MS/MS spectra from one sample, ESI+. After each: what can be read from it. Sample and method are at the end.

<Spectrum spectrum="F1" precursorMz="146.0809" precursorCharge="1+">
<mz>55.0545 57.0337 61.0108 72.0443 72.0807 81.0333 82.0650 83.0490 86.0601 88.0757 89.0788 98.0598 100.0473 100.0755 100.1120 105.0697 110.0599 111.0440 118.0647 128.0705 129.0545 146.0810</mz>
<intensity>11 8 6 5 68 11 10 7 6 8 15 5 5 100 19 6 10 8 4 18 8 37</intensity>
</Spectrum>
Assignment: C6H12NO3+; most likely C6H11NO3 as [M+H]+. No structure assigned. tR 2.0 min.
Annotated peaks: 146.0810 precursor; 129.0545 C6H9O3+ (NH3 lost); 128.0705 C6H10NO2+ (H2O lost); 111.0440 C6H7O2+ (H2O + NH3 lost); 110.0599 C6H8NO+ (2 H2O lost); 100.0755 C5H10NO+ (CH2O2 lost); 98.0598 C5H8NO+ (CH4O2 lost); 88.0757 C4H10NO+ (C2H2O2 lost); 86.0601 C4H8NO+ (C2H4O2 lost); 83.0490 C5H7O+ (CH5NO2 lost); 82.0650 C5H8N+ (CH2O2 + H2O lost); 81.0333 C5H5O+ (CH7NO2 lost); 72.0807 C4H10N+ (C2H2O3 lost); 72.0443 C3H6NO+ (C3H6O2 lost); 57.0337 C3H5O+ (C3H7NO2 lost); 55.0545 C4H7+ (C2H5NO3 lost)

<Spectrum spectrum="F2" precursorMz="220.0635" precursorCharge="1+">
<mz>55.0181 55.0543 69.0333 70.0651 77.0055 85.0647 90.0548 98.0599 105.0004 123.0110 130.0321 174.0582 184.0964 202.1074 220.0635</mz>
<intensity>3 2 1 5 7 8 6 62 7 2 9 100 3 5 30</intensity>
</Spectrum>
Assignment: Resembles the [M+H]+ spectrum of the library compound (CC12CCC(=O)N1C(C(=O)O)CS2, m/z 202.0532); the precursor differs by +H2O. That gives C8H14NO4S+. Treat the relationship as a lead only. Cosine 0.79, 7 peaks. tR 2.1 min.
Annotated peaks: 220.0635 precursor; 174.0582 C7H12NO2S+ (CH2O2 lost); 123.0110 C3H7O3S+ (C5H7NO lost); 105.0004 C3H5O2S+ (C5H9NO2 lost); 98.0599 C5H8NO+ (C3H6O3S lost); 77.0055 C2H5OS+ (C6H9NO3 lost); 70.0651 C4H8N+ (C4H6O4S lost); 55.0543 C4H7+ (C4H7NO4S lost)

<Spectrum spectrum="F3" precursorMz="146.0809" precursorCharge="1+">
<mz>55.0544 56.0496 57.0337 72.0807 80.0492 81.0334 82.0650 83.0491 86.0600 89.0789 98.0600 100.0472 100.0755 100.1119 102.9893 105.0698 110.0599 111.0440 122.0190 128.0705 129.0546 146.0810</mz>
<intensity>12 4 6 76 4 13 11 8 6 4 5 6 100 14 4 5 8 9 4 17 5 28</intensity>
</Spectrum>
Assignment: C6H12NO3+; most likely C6H11NO3 as [M+H]+. No structure assigned. tR 2.1 min.
Annotated peaks: 146.0810 precursor; 129.0546 C6H9O3+ (NH3 lost); 128.0705 C6H10NO2+ (H2O lost); 111.0440 C6H7O2+ (H2O + NH3 lost); 110.0599 C6H8NO+ (2 H2O lost); 100.0755 C5H10NO+ (CH2O2 lost); 98.0600 C5H8NO+ (CH4O2 lost); 86.0600 C4H8NO+ (C2H4O2 lost); 83.0491 C5H7O+ (CH5NO2 lost); 82.0650 C5H8N+ (CH2O2 + H2O lost); 81.0334 C5H5O+ (CH7NO2 lost); 72.0807 C4H10N+ (C2H2O3 lost); 57.0337 C3H5O+ (C3H7NO2 lost); 55.0544 C4H7+ (C2H5NO3 lost)

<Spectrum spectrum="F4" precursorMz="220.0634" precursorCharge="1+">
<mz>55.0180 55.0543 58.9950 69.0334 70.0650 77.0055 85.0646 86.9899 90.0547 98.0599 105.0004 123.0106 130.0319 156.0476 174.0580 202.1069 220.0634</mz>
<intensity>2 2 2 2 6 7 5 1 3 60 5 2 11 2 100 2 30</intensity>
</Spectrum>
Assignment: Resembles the [M+H]+ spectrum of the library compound (CC12CCC(=O)N1C(C(=O)O)CS2, m/z 202.0532); the precursor differs by +H2O. That gives C8H14NO4S+. The link is tentative. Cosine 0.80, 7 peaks. tR 2.1 min.
Annotated peaks: 220.0634 precursor; 174.0580 C7H12NO2S+ (CH2O2 lost); 156.0476 C7H10NOS+ (CH2O2 + H2O lost); 123.0106 C3H7O3S+ (C5H7NO lost); 105.0004 C3H5O2S+ (C5H9NO2 lost); 98.0599 C5H8NO+ (C3H6O3S lost); 86.9899 C3H3OS+ (C5H11NO3 lost); 77.0055 C2H5OS+ (C6H9NO3 lost); 70.0650 C4H8N+ (C4H6O4S lost); 58.9950 C2H3S+ (C6H11NO4 lost); 55.0543 C4H7+ (C4H7NO4S lost)

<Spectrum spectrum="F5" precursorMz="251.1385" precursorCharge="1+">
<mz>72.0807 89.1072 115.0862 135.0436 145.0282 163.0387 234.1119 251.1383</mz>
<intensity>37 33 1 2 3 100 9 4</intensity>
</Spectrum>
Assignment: Formula C13H18N2O3, ion [M+H]+. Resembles Caffeoyl putrescin (NCCCCNC(=O)C=Cc1ccc(O)c(O)c1) but not peak for peak; possibly an isomer. Compound class: Phenylpropanoids and polyketides / Cinnamic acids and derivatives. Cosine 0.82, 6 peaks. tR 2.1 min.
Annotated peaks: 251.1383 precursor; 234.1119 C13H16NO3+ (NH3 lost); 163.0387 C9H7O3+ (C4H12N2 lost); 135.0436 C8H7O2+ (C5H12N2O lost); 115.0862 C5H11N2O+ (C8H8O2 lost); 89.1072 C4H13N2+ (C9H6O3 lost); 72.0807 C4H10N+ (C9H9NO3 lost)

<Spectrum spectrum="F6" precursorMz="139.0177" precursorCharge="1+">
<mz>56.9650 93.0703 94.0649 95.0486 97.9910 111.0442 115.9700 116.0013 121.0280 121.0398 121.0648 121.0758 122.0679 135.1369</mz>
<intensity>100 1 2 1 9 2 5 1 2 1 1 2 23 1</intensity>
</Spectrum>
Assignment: Not annotated. tR 2.1 min.

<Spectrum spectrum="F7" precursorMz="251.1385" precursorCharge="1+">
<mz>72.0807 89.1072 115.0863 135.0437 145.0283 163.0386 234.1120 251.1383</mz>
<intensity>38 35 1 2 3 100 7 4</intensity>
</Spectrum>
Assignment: C13H18N2O3, [M+H]+: Caffeoyl putrescin or an isomer (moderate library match). NCCCCNC(=O)C=Cc1ccc(O)c(O)c1. (Phenylpropanoids and polyketides / Cinnamic acids and derivatives). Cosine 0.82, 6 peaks. tR 2.2 min.
Annotated peaks: 251.1383 precursor; 234.1120 C13H16NO3+ (NH3 lost); 163.0386 C9H7O3+ (C4H12N2 lost); 135.0437 C8H7O2+ (C5H12N2O lost); 115.0863 C5H11N2O+ (C8H8O2 lost); 89.1072 C4H13N2+ (C9H6O3 lost); 72.0807 C4H10N+ (C9H9NO3 lost)

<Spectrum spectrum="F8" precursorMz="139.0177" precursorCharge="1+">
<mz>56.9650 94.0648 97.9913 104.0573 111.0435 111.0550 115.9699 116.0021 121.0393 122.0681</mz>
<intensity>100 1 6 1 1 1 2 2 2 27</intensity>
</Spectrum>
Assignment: Unassigned. tR 2.2 min.

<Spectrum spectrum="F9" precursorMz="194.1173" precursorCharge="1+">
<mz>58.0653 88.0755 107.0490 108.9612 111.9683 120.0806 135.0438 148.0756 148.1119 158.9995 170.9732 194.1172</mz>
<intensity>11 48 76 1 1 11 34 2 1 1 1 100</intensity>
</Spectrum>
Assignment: Composition C11H16NO2+; not identified further. tR 2.2 min.
Annotated peaks: 194.1172 precursor; 135.0438 C8H7O2+ (C3H9N lost); 120.0806 C8H10N+ (C3H6O2 lost); 107.0490 C7H7O+ (C4H9NO lost); 88.0755 C4H10NO+ (C7H6O lost); 58.0653 C3H8N+ (C8H8O2 lost)

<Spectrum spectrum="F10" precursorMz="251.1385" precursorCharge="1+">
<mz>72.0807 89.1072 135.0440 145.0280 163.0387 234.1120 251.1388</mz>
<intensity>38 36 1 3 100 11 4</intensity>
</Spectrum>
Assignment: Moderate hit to Caffeoyl putrescin, Oc1ccc(C=CC(=O)NCCCCN)cc1O; C13H18N2O3 as [M+H]+. The formula is firmer than the structure. Class: Phenylpropanoids and polyketides / Cinnamic acids and derivatives. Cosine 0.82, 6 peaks. tR 2.2 min.
Annotated peaks: 251.1388 precursor; 234.1120 C13H16NO3+ (NH3 lost); 163.0387 C9H7O3+ (C4H12N2 lost); 135.0440 C8H7O2+ (C5H12N2O lost); 89.1072 C4H13N2+ (C9H6O3 lost); 72.0807 C4H10N+ (C9H9NO3 lost)

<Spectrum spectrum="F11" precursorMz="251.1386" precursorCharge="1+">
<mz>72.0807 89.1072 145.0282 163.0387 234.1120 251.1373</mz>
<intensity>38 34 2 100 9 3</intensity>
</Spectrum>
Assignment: Tentative: Caffeoyl putrescin (C13H18N2O3, [M+H]+), NCCCCNC(=O)C=Cc1ccc(O)c(O)c1, or a close isomer. Belongs to Cinnamic acids and derivatives. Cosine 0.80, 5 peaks. tR 2.2 min.
Annotated peaks: 251.1373 precursor; 234.1120 C13H16NO3+ (NH3 lost); 163.0387 C9H7O3+ (C4H12N2 lost); 89.1072 C4H13N2+ (C9H6O3 lost); 72.0807 C4H10N+ (C9H9NO3 lost)

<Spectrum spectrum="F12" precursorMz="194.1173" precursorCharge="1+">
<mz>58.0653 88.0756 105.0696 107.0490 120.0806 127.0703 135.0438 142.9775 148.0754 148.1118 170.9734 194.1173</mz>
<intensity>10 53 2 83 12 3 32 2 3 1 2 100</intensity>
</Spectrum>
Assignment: Composition C11H16NO2+; not identified further. tR 2.2 min.
Annotated peaks: 194.1173 precursor; 135.0438 C8H7O2+ (C3H9N lost); 120.0806 C8H10N+ (C3H6O2 lost); 107.0490 C7H7O+ (C4H9NO lost); 88.0756 C4H10NO+ (C7H6O lost); 58.0653 C3H8N+ (C8H8O2 lost)
Possible structures for C11H16NO2 [M]+ (probability): C[N+](C)(C)C(=O)C(O)c1ccccc1 (in silico) 15%; not listed 85%

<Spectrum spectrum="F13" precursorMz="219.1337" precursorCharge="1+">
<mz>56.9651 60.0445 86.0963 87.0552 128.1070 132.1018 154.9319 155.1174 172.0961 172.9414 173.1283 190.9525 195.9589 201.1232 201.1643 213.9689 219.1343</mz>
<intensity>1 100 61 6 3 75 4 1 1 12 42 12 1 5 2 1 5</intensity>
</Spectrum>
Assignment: [M+H]+ of Serylleucine (C9H18N2O4); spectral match. O=C(NC(CC(C)C)C(=O)O)C(N)CO Isomers are not excluded. (Organic acids and derivatives / Carboxylic acids and derivatives). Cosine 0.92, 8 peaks. tR 2.3 min.
Annotated peaks: 219.1343 precursor; 201.1232 C9H17N2O3+ (H2O lost); 173.1283 C8H17N2O2+ (CH2O2 lost); 172.0961 C8H14NO3+ (CH5NO lost); 155.1174 C8H15N2O+ (CH2O2 + H2O lost); 132.1018 C6H14NO2+ (C3H5NO2 lost); 128.1070 C7H14NO+ (C2H5NO3 lost); 87.0552 C3H7N2O+ (C6H12O3 lost); 86.0963 C5H12N+ (C4H7NO4 lost); 60.0445 C2H6NO+ (C7H13NO3 lost)

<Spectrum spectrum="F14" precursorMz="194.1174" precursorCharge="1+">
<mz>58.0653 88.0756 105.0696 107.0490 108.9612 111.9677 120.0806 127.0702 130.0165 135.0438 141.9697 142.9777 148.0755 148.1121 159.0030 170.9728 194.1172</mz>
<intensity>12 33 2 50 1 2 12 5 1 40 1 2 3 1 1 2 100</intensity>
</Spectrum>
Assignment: Composition C11H16NO2+; not identified further. tR 2.3 min.
Annotated peaks: 194.1172 precursor; 148.0755 C9H10NO+ (C2H6O lost); 135.0438 C8H7O2+ (C3H9N lost); 120.0806 C8H10N+ (C3H6O2 lost); 107.0490 C7H7O+ (C4H9NO lost); 88.0756 C4H10NO+ (C7H6O lost); 58.0653 C3H8N+ (C8H8O2 lost)

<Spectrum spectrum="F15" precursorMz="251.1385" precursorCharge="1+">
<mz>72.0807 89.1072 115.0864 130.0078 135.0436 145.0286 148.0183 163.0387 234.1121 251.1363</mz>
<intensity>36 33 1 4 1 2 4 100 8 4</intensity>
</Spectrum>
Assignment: Tentative: Caffeoyl putrescin (C13H18N2O3, [M+H]+), NCCCCNC(=O)C=Cc1ccc(O)c(O)c1, or a close isomer. Belongs to Phenylpropanoids and polyketides > Cinnamic acids and derivatives. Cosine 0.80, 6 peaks. tR 2.3 min.
Annotated peaks: 251.1363 precursor; 234.1121 C13H16NO3+ (NH3 lost); 163.0387 C9H7O3+ (C4H12N2 lost); 135.0436 C8H7O2+ (C5H12N2O lost); 115.0864 C5H11N2O+ (C8H8O2 lost); 89.1072 C4H13N2+ (C9H6O3 lost); 72.0807 C4H10N+ (C9H9NO3 lost)

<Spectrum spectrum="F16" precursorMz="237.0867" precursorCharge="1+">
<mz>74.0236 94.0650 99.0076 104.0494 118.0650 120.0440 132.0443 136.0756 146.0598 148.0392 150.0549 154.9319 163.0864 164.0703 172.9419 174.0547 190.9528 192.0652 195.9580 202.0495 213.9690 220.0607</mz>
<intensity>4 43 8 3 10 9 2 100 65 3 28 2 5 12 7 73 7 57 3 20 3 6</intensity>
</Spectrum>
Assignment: Neutral formula C11H12N2O4 ([M+H]+); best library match Formylkynurenine, SMILES NC(CC(=O)c1ccccc1NC=O)C(=O)O. Compound class: Organic oxygen compounds / Organooxygen compounds. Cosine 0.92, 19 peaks. tR 2.4 min.
Annotated peaks: 220.0607 C11H10NO4+ (NH3 lost); 202.0495 C11H8NO3+ (H2O + NH3 lost); 192.0652 C10H10NO3+ (CH3NO lost); 174.0547 C10H8NO2+ (CH5NO2 lost); 164.0703 C9H10NO2+ from *CC(=O)c1ccccc1NC=O; 163.0864 C9H11N2O+ (C2H2O3 lost); 150.0549 C8H8NO2+ from *C(=O)c1ccccc1NC=O; 148.0392 C8H6NO2+ from *C(=O)c1ccccc1NC=O; 146.0598 C9H8NO+ (C2H5NO3 lost); 136.0756 C8H10NO+ (C3H3NO3 lost); 132.0443 C8H6NO+ (C3H7NO3 lost); 120.0440 C7H6NO+ from *c1ccccc1NC=O; 118.0650 C8H8N+ (C3H5NO4 lost); 104.0494 C7H6N+ (C4H7NO4 lost); 99.0076 C4H3O3+ (C7H10N2O lost); 94.0650 C6H8N+ (C5H5NO4 lost); 74.0236 C2H4NO2+ (C9H9NO2 lost)

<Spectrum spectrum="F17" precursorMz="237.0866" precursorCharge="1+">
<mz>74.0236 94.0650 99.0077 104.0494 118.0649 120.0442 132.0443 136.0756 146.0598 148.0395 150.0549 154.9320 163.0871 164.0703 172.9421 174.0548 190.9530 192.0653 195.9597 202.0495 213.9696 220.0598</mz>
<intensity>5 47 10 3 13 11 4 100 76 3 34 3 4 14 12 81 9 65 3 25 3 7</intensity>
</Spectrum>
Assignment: Level 2: Formylkynurenine | C11H12N2O4 | [M+H]+ | NC(CC(=O)c1ccccc1NC=O)C(=O)O. Compound class: Organic oxygen compounds / Organooxygen compounds. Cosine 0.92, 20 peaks. tR 2.4 min.
Annotated peaks: 220.0598 C11H10NO4+ (NH3 lost); 202.0495 C11H8NO3+ (H2O + NH3 lost); 192.0653 C10H10NO3+ (CH3NO lost); 174.0548 C10H8NO2+ (CH5NO2 lost); 164.0703 C9H10NO2+ from *CC(=O)c1ccccc1NC=O; 163.0871 C9H11N2O+ (C2H2O3 lost); 150.0549 C8H8NO2+ from *C(=O)c1ccccc1NC=O; 148.0395 C8H6NO2+ from *C(=O)c1ccccc1NC=O; 146.0598 C9H8NO+ (C2H5NO3 lost); 136.0756 C8H10NO+ (C3H3NO3 lost); 132.0443 C8H6NO+ (C3H7NO3 lost); 120.0442 C7H6NO+ from *c1ccccc1NC=O; 118.0649 C8H8N+ (C3H5NO4 lost); 104.0494 C7H6N+ (C4H7NO4 lost); 99.0077 C4H3O3+ (C7H10N2O lost); 94.0650 C6H8N+ (C5H5NO4 lost); 74.0236 C2H4NO2+ (C9H9NO2 lost)

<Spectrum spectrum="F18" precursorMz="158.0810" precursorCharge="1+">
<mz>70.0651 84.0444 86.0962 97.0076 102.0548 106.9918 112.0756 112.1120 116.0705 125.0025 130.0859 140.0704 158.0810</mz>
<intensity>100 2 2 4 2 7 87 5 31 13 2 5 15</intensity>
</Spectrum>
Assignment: Composition C7H12NO3+; not identified further. Likely class: Carboxylic acids and derivatives. tR 2.4 min.
Annotated peaks: 158.0810 precursor; 140.0704 C7H10NO2+ (H2O lost); 116.0705 C5H10NO2+ (C2H2O lost); 112.0756 C6H10NO+ (CH2O2 lost); 70.0651 C4H8N+ (C3H4O3 lost)

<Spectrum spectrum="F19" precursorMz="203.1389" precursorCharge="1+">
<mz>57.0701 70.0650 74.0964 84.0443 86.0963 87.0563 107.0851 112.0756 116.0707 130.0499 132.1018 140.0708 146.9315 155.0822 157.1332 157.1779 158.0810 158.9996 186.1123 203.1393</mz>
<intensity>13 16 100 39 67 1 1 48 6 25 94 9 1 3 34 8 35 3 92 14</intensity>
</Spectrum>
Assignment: C9H19N2O3+; most likely C9H18N2O3 as [M+H]+. No structure assigned. Likely class: Carboxylic acids and derivatives. tR 2.5 min.
Annotated peaks: 203.1393 precursor; 186.1123 C9H16NO3+ (NH3 lost); 158.0810 C7H12NO3+ (C2H7N lost); 157.1332 C8H17N2O+ (CH2O2 lost); 140.0708 C7H10NO2+ (C2H9NO lost); 132.1018 C6H14NO2+ (C3H5NO lost); 130.0499 C5H8NO3+ (C4H11N lost); 116.0707 C5H10NO2+ (C4H9NO lost); 112.0756 C6H10NO+ (C3H9NO2 lost); 86.0963 C5H12N+ (C4H7NO3 lost); 84.0443 C4H6NO+ (C5H13NO2 lost); 74.0964 C4H12N+ (C5H7NO3 lost); 70.0650 C4H8N+ (C5H11NO3 lost); 57.0701 C4H9+ (C5H10N2O3 lost)
Possible structures for C9H18N2O3 [M+H]+ (probability): 2-amino-5-(butylamino)-5-oxopentanoic acid, CCCCNC(=O)CCC(N)C(=O)O 5%; 2-amino-5-(2-methylpropylamino)-5-oxopentanoic acid, CC(C)CNC(=O)CCC(N)C(=O)O (in silico) 5%; not listed 90%

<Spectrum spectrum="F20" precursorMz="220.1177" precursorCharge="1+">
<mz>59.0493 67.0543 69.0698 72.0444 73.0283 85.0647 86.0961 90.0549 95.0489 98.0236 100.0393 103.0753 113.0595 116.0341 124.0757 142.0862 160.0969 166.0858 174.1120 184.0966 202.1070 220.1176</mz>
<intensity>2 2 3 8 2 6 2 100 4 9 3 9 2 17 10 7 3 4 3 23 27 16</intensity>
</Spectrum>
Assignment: C9H17NO5, seen as [M+H]+. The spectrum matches pantothenic acid, OC(=O)CCNC(=O)C(O)C(C)(C)CO (MSI level 2). Belongs to Organooxygen compounds. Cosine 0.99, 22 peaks. tR 2.6 min.
Annotated peaks: 220.1176 precursor; 202.1070 C9H16NO4+ (H2O lost); 184.0966 C9H14NO3+ (2 H2O lost); 174.1120 C8H16NO3+ (CH2O2 lost); 166.0858 C9H12NO2+ (3 H2O lost); 160.0969 C7H14NO3+ from *CNC(=O)C(O)C(C)(C)CO; 142.0862 C7H12NO2+ (C2H6O3 lost); 124.0757 C7H10NO+ (C2H8O4 lost); 116.0341 C4H6NO3+ from *C(=O)NCCC(=O)O; 113.0595 C6H9O2+ (C3H9NO3 lost); 103.0753 C5H11O2+ from *C(O)C(C)(C)CO; 100.0393 C4H6NO2+ (C5H12O3 lost); 98.0236 C4H4NO2+ (C5H14O3 lost); 95.0489 C6H7O+ (C3H11NO4 lost); 90.0549 C3H8NO2+ (C6H10O3 lost); 86.0961 C5H12N+ (C4H6O5 lost); 85.0647 C5H9O+ (C4H9NO4 lost); 73.0283 C3H5O2+ (C6H13NO3 lost); 72.0444 C3H6NO+ (C6H12O4 lost); 69.0698 C5H9+ (C4H9NO5 lost); 67.0543 C5H7+ (C4H11NO5 lost); 59.0493 C3H7O+ (C6H11NO4 lost)

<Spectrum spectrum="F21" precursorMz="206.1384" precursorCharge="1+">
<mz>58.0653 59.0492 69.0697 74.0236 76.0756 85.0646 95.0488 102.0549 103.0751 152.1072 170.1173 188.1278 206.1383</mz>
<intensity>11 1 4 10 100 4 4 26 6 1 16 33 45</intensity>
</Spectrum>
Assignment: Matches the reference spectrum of Dexpanthenol. Formula C9H19NO4, ion [M+H]+, structure CC(C)(CO)C(O)C(=O)NCCCO. Isomers are not excluded. Belongs to Lipids and lipid-like molecules / Fatty Acyls. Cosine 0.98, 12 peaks. tR 2.6 min.
Annotated peaks: 206.1383 precursor; 188.1278 C9H18NO3+ (H2O lost); 170.1173 C9H16NO2+ (2 H2O lost); 152.1072 C9H14NO+ (3 H2O lost); 103.0751 C5H11O2+ from *C(O)C(C)(C)CO; 102.0549 C4H8NO2+ from *C(=O)NCCCO; 95.0488 C6H7O+ (C3H13NO3 lost); 85.0646 C5H9O+ (C4H11NO3 lost); 76.0756 C3H10NO+ (C6H10O3 lost); 74.0236 C2H4NO2+ (C7H16O2 lost); 69.0697 C5H9+ (C4H11NO4 lost); 59.0492 C3H7O+ (C6H13NO3 lost); 58.0653 C3H8N+ (C6H12O4 lost)

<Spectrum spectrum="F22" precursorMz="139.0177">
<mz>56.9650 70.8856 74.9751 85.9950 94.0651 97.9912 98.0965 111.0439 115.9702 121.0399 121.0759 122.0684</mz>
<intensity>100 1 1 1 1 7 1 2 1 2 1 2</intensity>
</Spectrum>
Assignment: Unknown. tR 2.6 min.

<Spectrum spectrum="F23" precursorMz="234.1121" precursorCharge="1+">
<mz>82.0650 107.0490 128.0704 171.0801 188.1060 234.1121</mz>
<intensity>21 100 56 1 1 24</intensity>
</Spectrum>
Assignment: Composition C13H16NO3+; not identified further. tR 2.6 min.
Annotated peaks: 234.1121 precursor; 128.0704 C6H10NO2+ (C7H6O lost); 107.0490 C7H7O+ (C6H9NO2 lost); 82.0650 C5H8N+ (C8H8O3 lost)

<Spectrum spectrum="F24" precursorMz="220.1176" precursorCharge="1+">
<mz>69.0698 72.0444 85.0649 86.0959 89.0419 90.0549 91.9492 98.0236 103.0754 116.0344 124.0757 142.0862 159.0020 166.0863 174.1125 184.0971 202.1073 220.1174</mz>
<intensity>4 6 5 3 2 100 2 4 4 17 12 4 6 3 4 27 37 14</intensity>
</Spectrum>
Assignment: C9H17NO5, seen as [M+H]+. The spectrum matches pantothenic acid, OC(C(=O)NCCC(=O)O)C(C)(C)CO (MSI level 2). Belongs to Organic oxygen compounds / Organooxygen compounds. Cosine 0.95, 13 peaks. tR 2.6 min.
Annotated peaks: 220.1174 precursor; 202.1073 C9H16NO4+ (H2O lost); 184.0971 C9H14NO3+ (2 H2O lost); 174.1125 C8H16NO3+ (CH2O2 lost); 166.0863 C9H12NO2+ (3 H2O lost); 142.0862 C7H12NO2+ (C2H6O3 lost); 124.0757 C7H10NO+ (C2H8O4 lost); 116.0344 C4H6NO3+ from *C(=O)NCCC(=O)O; 103.0754 C5H11O2+ from *C(O)C(C)(C)CO; 98.0236 C4H4NO2+ (C5H14O3 lost); 90.0549 C3H8NO2+ (C6H10O3 lost); 85.0649 C5H9O+ (C4H9NO4 lost); 72.0444 C3H6NO+ (C6H12O4 lost); 69.0698 C5H9+ (C4H9NO5 lost)

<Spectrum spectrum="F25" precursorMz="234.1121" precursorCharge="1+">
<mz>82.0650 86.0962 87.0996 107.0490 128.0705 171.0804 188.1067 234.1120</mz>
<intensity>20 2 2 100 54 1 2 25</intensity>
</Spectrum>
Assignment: Composition C13H16NO3+; not identified further. tR 2.7 min.
Annotated peaks: 234.1120 precursor; 128.0705 C6H10NO2+ (C7H6O lost); 107.0490 C7H7O+ (C6H9NO2 lost); 82.0650 C5H8N+ (C8H8O3 lost)

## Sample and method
Organism or sample type: Nicotiana benthamiana
MS platform: Q Exactive
Study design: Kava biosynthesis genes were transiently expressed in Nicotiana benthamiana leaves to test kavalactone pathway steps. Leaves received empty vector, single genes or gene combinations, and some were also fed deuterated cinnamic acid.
Genotype: transient expression of PmSPS1 and CYP719A26
Study: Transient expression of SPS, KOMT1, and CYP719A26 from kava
Tags: PmCYP719A26, kava
Repository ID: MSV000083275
